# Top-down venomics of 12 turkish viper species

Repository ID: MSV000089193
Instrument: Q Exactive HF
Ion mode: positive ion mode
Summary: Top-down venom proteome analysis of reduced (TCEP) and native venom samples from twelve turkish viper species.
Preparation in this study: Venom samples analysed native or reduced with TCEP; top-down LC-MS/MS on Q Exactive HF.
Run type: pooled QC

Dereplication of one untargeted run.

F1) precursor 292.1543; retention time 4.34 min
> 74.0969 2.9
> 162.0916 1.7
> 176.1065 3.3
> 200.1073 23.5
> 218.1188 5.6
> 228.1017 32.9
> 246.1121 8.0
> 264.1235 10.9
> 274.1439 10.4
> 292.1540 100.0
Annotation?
Likely formula C16H21NO4 ([M+H]+, ion C16H22NO4+).

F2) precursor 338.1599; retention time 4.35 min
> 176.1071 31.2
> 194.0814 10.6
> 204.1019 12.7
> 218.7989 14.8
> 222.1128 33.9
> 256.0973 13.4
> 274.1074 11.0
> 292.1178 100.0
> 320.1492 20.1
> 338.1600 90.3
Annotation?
Fragment formulas: 292.1178 C15H18NO5+, 222.1128 C12H16NO3+. Composition C17H24NO6+; not identified further.

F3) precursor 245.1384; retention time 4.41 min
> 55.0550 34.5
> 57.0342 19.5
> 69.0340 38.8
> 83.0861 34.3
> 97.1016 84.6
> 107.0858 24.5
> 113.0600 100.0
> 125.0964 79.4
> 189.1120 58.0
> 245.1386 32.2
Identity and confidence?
Fragments: 189.1120 C9H17O4+, 125.0964 C8H13O+, 113.0600 C6H9O2+, 97.1016 C7H13+, 69.0340 C4H5O+, 55.0550 C4H7+. Composition C12H21O5+; not identified further.

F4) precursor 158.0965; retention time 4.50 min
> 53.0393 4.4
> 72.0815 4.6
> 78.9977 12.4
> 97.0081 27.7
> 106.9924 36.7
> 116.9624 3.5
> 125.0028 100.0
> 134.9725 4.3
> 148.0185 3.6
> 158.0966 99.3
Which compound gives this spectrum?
Unassigned.

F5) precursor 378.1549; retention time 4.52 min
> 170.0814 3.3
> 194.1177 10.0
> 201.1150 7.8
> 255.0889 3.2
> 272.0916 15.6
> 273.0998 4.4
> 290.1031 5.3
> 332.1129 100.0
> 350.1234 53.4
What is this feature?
Main product ions: 350.1234 C17H20NO7+, 332.1129 C17H18NO6+, 272.0916 C15H14NO4+, 194.1177 C11H16NO2+. Tentative composition C19H24NO7+.

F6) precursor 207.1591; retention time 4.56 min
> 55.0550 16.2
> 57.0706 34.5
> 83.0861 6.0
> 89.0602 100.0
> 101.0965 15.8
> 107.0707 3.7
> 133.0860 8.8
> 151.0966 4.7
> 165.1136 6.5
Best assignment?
Fragment formulas: 133.0860 C6H13O3+, 101.0965 C6H13O+, 89.0602 C4H9O2+, 83.0861 C6H11+, 57.0706 C4H9+, 55.0550 C4H7+. Composition C10H23O4+; not identified further. Class: Organooxygen compounds.

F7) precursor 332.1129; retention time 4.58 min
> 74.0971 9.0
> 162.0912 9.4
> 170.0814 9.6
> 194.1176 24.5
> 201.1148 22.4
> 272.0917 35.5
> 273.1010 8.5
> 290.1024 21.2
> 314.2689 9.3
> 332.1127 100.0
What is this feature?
Peaks explained: 290.1024 C15H16NO5+, 272.0917 C15H14NO4+, 170.0814 C8H12NO3+. Tentative composition C17H18NO6+.

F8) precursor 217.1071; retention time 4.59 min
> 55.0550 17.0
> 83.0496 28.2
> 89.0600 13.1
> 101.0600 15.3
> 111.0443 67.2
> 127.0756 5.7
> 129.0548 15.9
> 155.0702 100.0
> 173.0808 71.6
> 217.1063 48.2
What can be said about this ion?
Main product ions: 173.0808 C8H13O4+, 155.0702 C8H11O3+, 111.0443 C6H7O2+. Composition C10H17O5+; not identified further.

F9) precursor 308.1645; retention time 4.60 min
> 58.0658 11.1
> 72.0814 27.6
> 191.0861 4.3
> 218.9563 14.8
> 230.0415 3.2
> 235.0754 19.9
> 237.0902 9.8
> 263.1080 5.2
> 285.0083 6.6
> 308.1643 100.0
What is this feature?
Assigned ions: 263.1080 C18H15O2+, 235.0754 C16H11O2+, 191.0861 C15H11+, 72.0814 C4H10N+, 58.0658 C3H8N+. Composition C20H22NO2+; not identified further.

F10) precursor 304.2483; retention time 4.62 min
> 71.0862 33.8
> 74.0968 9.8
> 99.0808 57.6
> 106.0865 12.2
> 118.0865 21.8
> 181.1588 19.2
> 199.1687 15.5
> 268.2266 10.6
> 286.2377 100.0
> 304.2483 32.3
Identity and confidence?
Assigned ions: 286.2377 C16H32NO3+, 99.0808 C6H11O+, 71.0862 C5H11+. Composition C16H34NO4+; not identified further.
Candidates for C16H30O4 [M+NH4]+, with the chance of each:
- hexanoyl decaneperoxoate, CCCCCCCCCC(=O)OOC(=O)CCCCC: 0.16
- not listed: 0.84

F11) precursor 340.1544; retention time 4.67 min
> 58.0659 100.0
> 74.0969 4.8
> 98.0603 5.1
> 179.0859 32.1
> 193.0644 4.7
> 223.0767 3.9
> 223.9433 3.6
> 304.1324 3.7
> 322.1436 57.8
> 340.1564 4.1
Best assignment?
Assigned ions: 322.1436 C20H20NO3+, 179.0859 C14H11+, 58.0659 C3H8N+. Composition C20H22NO4+; not identified further.

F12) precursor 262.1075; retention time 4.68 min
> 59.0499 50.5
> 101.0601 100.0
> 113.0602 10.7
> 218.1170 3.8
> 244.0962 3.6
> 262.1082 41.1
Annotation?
Assigned ions: 113.0602 C6H9O2+, 101.0601 C5H9O2+, 59.0499 C3H7O+. Composition C14H16NO4+; not identified further. Class: Indoles and derivatives.

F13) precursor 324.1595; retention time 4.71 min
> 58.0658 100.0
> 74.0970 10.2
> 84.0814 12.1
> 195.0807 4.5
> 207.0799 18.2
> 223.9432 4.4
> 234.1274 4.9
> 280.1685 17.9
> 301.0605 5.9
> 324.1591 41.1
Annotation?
Fragment formulas: 207.0799 C15H11O+, 84.0814 C5H10N+, 58.0658 C3H8N+. Likely formula C20H21NO3 ([M+H]+, ion C20H22NO3+).
Candidates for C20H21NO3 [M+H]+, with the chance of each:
- CN(C)CCC=C1c2ccccc2COc2ccc(C(=O)O)cc21: 0.40
- not listed: 0.60

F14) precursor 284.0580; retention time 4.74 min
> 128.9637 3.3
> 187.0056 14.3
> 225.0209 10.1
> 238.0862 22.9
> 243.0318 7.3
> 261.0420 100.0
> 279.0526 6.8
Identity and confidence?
Unknown.

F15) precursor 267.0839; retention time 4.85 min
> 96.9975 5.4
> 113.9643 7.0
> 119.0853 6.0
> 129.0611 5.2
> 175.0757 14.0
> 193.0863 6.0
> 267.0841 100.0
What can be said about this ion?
No annotation.

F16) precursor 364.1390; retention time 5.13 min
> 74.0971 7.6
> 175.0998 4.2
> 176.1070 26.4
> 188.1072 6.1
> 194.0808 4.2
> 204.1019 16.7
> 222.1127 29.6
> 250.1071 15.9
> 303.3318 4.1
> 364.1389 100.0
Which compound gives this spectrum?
Fragment formulas: 250.1071 C13H16NO4+, 222.1127 C12H16NO3+, 204.1019 C12H14NO2+, 188.1072 C12H14NO+, 176.1070 C11H14NO+, 74.0971 C4H12N+. Composition C18H22NO7+; not identified further.

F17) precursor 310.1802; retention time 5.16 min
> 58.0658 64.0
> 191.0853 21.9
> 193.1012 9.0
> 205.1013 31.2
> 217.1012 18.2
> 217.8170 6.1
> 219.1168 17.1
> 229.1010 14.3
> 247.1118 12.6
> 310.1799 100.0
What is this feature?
Fragments: 229.1010 C18H13+, 219.1168 C17H15+, 217.1012 C17H13+, 205.1013 C16H13+, 191.0853 C15H11+, 58.0658 C3H8N+. Composition C20H24NO2+; not identified further.

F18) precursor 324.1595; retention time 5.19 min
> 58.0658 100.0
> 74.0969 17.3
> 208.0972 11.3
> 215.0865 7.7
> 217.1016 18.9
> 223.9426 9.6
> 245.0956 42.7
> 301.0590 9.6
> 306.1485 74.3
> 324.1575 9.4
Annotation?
Assigned ions: 306.1485 C20H20NO2+, 58.0658 C3H8N+. Likely formula C20H21NO3 ([M+H]+, ion C20H22NO3+).

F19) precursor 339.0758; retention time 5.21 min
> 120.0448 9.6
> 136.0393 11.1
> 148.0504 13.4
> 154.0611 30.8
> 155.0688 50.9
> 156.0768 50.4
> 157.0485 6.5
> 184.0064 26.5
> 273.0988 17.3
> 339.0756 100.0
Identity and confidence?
Fragments: 273.0988 C13H13N4O3+, 184.0064 C7H6NO3S+, 156.0768 C6H10N3O2+, 154.0611 C6H8N3O2+, 148.0504 C7H6N3O+, 136.0393 C7H6NO2+. Likely formula C13H14N4O5S ([M+H]+, ion C13H15N4O5S+). Class: Benzene and substituted derivatives.
Candidates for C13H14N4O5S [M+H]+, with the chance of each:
- COc1cc(NS(=O)(=O)c2ccc(NC=O)cc2)nc(OC)n1: 0.49
- COc1cc(OC)nc(NS(=O)(=O)c2ccc(NC=O)cc2)n1 (in silico): 0.06
- not listed: 0.45

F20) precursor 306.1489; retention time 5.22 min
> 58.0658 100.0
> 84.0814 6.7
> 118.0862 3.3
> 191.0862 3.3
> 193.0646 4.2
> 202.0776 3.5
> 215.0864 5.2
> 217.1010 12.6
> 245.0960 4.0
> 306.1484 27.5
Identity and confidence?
Fragments: 217.1010 C17H13+, 215.0864 C17H11+, 84.0814 C5H10N+, 58.0658 C3H8N+. Tentative composition C20H20NO2+. May be an in-source fragment of F18.

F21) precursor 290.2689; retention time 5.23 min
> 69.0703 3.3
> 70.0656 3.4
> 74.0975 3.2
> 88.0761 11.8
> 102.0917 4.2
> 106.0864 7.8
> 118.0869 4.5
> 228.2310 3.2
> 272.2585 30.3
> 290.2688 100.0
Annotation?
Fragment formulas: 272.2585 C16H34NO2+, 118.0869 C5H12NO2+, 106.0864 C4H12NO2+, 102.0917 C5H12NO+, 88.0761 C4H10NO+, 70.0656 C4H8N+. Likely formula C16H35NO3 ([M+H]+, ion C16H36NO3+). Class: Organonitrogen compounds.
Candidates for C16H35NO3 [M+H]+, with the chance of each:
- 1-[bis(2-hydroxyethyl)amino]dodecan-2-ol, CCCCCCCCCCC(O)CN(CCO)CCO: 0.14
- not listed: 0.86

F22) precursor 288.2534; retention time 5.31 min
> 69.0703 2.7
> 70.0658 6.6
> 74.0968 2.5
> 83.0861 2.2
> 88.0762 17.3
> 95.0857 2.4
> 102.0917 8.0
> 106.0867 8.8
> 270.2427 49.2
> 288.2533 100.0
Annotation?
Peaks explained: 270.2427 C16H32NO2+, 106.0867 C4H12NO2+, 88.0762 C4H10NO+. Composition C16H34NO3+; not identified further.

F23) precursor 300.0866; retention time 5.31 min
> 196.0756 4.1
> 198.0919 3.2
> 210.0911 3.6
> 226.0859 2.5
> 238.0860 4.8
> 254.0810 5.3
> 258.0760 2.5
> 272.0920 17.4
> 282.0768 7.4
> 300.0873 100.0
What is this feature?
Peaks explained: 282.0768 C16H12NO4+, 272.0920 C15H14NO4+, 254.0810 C15H12NO3+. Composition C16H14NO5+; not identified further.

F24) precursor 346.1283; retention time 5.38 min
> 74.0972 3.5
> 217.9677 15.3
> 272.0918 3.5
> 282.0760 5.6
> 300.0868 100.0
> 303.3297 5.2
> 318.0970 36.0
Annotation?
Peaks explained: 318.0970 C16H16NO6+, 300.0868 C16H14NO5+, 282.0760 C16H12NO4+. Likely formula C18H19NO6 ([M+H]+, ion C18H20NO6+).

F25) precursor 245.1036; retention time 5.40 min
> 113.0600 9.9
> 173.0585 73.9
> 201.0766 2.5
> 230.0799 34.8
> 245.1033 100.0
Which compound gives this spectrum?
Composition C12H13N4O2+; not identified further.

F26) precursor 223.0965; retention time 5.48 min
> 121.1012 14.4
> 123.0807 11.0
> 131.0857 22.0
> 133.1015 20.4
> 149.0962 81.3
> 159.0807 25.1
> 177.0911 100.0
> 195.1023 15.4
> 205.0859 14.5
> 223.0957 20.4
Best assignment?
Fragments: 195.1023 C11H15O3+, 177.0911 C11H13O2+, 159.0807 C11H11O+, 149.0962 C10H13O+, 133.1015 C10H13+, 131.0857 C10H11+. Level 3: related to the [M+H]+ ion of Cantharidin, CC12C(=O)OC(=O)C1(C)C1CCC2O1, with +C2H2 (+26.0157 Da). Formula C12H14O4, [M+H]+. The formula is firmer than the structure.

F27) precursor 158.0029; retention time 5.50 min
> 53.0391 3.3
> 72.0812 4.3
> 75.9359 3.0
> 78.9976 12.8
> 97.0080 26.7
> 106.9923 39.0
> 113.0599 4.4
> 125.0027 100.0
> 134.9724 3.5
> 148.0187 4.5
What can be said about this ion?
No annotation.

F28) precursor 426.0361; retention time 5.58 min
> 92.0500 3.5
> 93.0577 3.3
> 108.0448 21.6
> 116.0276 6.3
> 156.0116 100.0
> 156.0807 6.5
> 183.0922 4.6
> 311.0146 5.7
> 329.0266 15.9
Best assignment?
Peaks explained: 156.0807 C11H10N+, 156.0116 C6H6NO2S+, 116.0276 C3H6N3S+, 108.0448 C6H6NO+. Likely formula C15H15N5O4S3 ([M+H]+, ion C15H16N5O4S3+). Class: Benzene and substituted derivatives.
Candidates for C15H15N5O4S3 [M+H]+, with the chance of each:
- Cc1nnc(NS(=O)(=O)c2ccc(NS(=O)(=O)c3ccc(N)cc3)cc2)s1 (in silico): 0.22
- not listed: 0.78

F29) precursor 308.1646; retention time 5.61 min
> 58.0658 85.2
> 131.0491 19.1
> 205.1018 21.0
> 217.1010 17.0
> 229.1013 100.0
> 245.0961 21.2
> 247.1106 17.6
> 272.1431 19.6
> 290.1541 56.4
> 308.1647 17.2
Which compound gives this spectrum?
Fragment formulas: 290.1541 C20H20NO+, 229.1013 C18H13+, 58.0658 C3H8N+. Likely formula C20H21NO2 ([M+H]+, ion C20H22NO2+). Class: Dibenzocycloheptenes.

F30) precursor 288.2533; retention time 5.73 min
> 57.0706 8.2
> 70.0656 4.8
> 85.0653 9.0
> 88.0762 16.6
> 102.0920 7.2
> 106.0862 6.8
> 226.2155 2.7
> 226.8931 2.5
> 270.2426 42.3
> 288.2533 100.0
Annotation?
Main product ions: 270.2426 C16H32NO2+, 88.0762 C4H10NO+, 85.0653 C5H9O+. Composition C16H34NO3+; not identified further.

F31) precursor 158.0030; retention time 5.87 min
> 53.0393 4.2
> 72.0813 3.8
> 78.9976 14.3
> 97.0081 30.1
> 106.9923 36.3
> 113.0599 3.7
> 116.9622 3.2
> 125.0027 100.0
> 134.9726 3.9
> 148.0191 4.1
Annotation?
No confident match or formula.

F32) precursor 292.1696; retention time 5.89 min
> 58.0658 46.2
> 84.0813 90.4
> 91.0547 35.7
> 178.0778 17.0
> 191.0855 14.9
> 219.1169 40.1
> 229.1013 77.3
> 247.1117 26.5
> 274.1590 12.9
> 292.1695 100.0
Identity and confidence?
Assigned ions: 247.1117 C18H15O+, 229.1013 C18H13+, 219.1169 C17H15+, 91.0547 C7H7+, 84.0813 C5H10N+, 58.0658 C3H8N+. Likely formula C20H21NO ([M+H]+, ion C20H22NO+). Class: Dibenzocycloheptenes.
Candidates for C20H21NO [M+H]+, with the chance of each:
- CN(C)CCC=C1c2ccccc2C2OC2c2ccccc21: 0.24
- CN(C)CCC=C1c2ccccc2CC(=O)c2ccccc21 (in silico): 0.14
- not listed: 0.62

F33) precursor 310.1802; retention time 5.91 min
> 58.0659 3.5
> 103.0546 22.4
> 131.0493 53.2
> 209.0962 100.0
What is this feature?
Composition C20H24NO2+; not identified further.

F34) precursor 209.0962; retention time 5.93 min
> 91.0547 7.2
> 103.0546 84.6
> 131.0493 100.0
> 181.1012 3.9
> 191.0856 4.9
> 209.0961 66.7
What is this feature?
Main product ions: 191.0856 C15H11+, 131.0493 C9H7O+, 103.0546 C8H7+, 91.0547 C7H7+. Composition C15H13O+; not identified further.

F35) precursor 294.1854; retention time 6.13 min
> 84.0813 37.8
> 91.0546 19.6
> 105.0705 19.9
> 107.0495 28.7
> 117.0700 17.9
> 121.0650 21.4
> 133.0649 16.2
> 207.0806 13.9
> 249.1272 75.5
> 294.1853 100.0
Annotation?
Main product ions: 249.1272 C18H17O+, 121.0650 C8H9O+, 107.0495 C7H7O+, 84.0813 C5H10N+. Likely formula C20H23NO ([M+H]+, ion C20H24NO+). Class: Dibenzocycloheptenes.

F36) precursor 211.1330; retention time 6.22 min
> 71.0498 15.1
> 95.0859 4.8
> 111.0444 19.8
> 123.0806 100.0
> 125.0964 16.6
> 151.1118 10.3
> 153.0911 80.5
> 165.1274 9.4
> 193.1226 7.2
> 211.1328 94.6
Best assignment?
Fragments: 153.0911 C9H13O2+, 123.0806 C8H11O+. Composition C12H19O3+; not identified further.

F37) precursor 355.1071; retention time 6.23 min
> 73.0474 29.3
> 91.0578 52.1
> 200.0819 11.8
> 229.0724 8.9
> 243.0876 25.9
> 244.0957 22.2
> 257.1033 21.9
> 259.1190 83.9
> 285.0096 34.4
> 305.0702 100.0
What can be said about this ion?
Assigned ions: 305.0702 C13H13N4O3S+, 259.1190 C13H15N4O2+, 257.1033 C13H13N4O2+, 243.0876 C12H11N4O2+, 200.0819 C11H10N3O+, 91.0578 C4H11S+. Likely formula C14H18N4O5S ([M+H]+, ion C14H19N4O5S+).

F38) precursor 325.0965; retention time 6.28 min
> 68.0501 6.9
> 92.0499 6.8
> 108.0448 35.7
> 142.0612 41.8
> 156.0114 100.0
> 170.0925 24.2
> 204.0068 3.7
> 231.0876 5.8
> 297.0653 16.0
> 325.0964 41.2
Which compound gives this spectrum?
Fragment formulas: 156.0114 C6H6NO2S+, 142.0612 C5H8N3O2+. Level 3: related to the [M+H]+ ion of sulfacytine, CCn1ccc(NS(=O)(=O)c2ccc(N)cc2)nc1=O, with +CH2O (+30.0106 Da). Ion C13H17N4O4S+, neutral C13H16N4O4S. Treat the relationship as a lead only.
